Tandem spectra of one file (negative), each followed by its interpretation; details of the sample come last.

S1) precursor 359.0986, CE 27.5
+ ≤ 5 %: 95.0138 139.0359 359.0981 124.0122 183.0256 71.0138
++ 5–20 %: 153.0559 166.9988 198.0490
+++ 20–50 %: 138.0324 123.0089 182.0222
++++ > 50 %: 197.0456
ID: Likely formula C15H20O10 ([M-H]-, ion C15H19O10-).
Peaks: m/z 138.0324 C7H6O3-•; m/z 153.0559 C8H9O3-; m/z 182.0222 C8H6O5-•; m/z 197.0456 C9H9O5- loss of C6H10O5; m/z 359.0981 C15H19O10- precursor

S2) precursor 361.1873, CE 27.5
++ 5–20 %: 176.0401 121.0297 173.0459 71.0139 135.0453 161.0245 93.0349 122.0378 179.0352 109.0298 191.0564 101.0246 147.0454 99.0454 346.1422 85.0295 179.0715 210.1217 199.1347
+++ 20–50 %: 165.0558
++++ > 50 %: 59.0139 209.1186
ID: Level 4: C17H29O8-.
Peaks: m/z 59.0139 C2H3O2-; m/z 71.0139 C3H3O2-; m/z 85.0295 C4H5O2-; m/z 93.0349 C6H5O-; m/z 99.0454 C5H7O2-; m/z 101.0246 C4H5O3-; m/z 109.0298 C6H5O2-; m/z 121.0297 C7H5O2-; m/z 122.0378 C7H6O2-•; m/z 135.0453 C8H7O2-; m/z 147.0454 C9H7O2-; m/z 161.0245 C9H5O3-; m/z 165.0558 C9H9O3- loss of C8H20O5; m/z 173.0459 C7H9O5- loss of C10H20O3; m/z 179.0352 C9H7O4- loss of C8H22O4; m/z 179.0715 C10H11O3- loss of C7H18O5; m/z 191.0564 C7H11O6- loss of C10H18O2; m/z 199.1347 C11H19O3- loss of C6H10O5; m/z 209.1186 C12H17O3- loss of C5H12O5

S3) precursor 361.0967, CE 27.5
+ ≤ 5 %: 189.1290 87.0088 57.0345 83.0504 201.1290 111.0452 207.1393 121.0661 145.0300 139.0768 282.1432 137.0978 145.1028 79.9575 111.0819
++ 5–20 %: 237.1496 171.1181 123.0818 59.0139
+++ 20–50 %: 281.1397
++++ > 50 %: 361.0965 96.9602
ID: Likely formula C15H22O8S ([M-H]-, ion C15H21O8S-).
Peaks: m/z 57.0345 C3H5O-; m/z 59.0139 C2H3O2-; m/z 83.0504 C5H7O-; m/z 87.0088 C3H3O3-; m/z 96.9602 HO4S-; m/z 111.0452 C6H7O2-; m/z 123.0818 C8H11O-; m/z 171.1181 C13H15- loss of C2H6O8S; m/z 189.1290 C13H17O- loss of C2H4O7S; m/z 201.1290 C14H17O- loss of CH4O7S; m/z 207.1393 C13H19O2- loss of C2H2O6S; m/z 237.1496 C14H21O3- loss of CO5S; m/z 281.1397 C15H21O5- loss of SO3; m/z 361.0965 C15H21O8S- precursor

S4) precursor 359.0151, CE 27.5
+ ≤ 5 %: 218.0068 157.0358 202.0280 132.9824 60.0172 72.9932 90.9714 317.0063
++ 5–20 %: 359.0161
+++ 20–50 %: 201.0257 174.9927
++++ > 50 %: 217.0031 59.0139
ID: Not annotated.

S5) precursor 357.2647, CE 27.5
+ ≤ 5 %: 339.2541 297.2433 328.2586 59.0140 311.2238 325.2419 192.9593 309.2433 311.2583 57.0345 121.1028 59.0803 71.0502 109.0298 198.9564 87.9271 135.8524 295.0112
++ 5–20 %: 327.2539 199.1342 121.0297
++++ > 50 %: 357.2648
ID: Ion formula C20H37O5-; adduct and structure open.
Peaks: m/z 57.0345 C3H5O-; m/z 59.0140 C2H3O2-; m/z 71.0502 C4H7O-; m/z 109.0298 C6H5O2-; m/z 121.0297 C7H5O2-; m/z 121.1028 C9H13-; m/z 199.1342 C11H19O3- loss of C9H18O2; m/z 297.2433 C18H33O3- loss of C2H4O2; m/z 309.2433 C19H33O3- loss of CH4O2; m/z 311.2238 C18H31O4- loss of C2H6O; m/z 327.2539 C19H35O4- loss of CH2O; m/z 339.2541 C20H35O4- loss of H2O; m/z 357.2648 C20H37O5- precursor

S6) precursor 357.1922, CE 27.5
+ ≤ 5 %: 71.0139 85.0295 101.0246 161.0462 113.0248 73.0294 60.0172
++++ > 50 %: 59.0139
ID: Likely formula C18H30O7 ([M-H]-, ion C18H29O7-).
Peaks: m/z 59.0139 C2H3O2-; m/z 71.0139 C3H3O2-

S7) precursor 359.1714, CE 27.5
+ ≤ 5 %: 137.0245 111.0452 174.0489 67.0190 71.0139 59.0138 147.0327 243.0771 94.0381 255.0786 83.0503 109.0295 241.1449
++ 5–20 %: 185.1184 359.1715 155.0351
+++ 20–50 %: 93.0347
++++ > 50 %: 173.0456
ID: Level 4: C17H27O8-.
Peaks: m/z 67.0190 C4H3O-; m/z 93.0347 C6H5O-; m/z 111.0452 C6H7O2-; m/z 137.0245 C7H5O3-; m/z 155.0351 C7H7O4-; m/z 173.0456 C7H9O5- loss of C10H18O3; m/z 185.1184 C10H17O3- loss of C7H10O5; m/z 359.1715 C17H27O8- precursor

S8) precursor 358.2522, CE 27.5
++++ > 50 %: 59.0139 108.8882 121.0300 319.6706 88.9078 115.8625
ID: Unknown.

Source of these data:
Source given for the study: Juncus setchuensis
MS platform: Q Exactive
Study: Reference metabolome of Juncus setchuensis, several tissues, redundant spectra removed
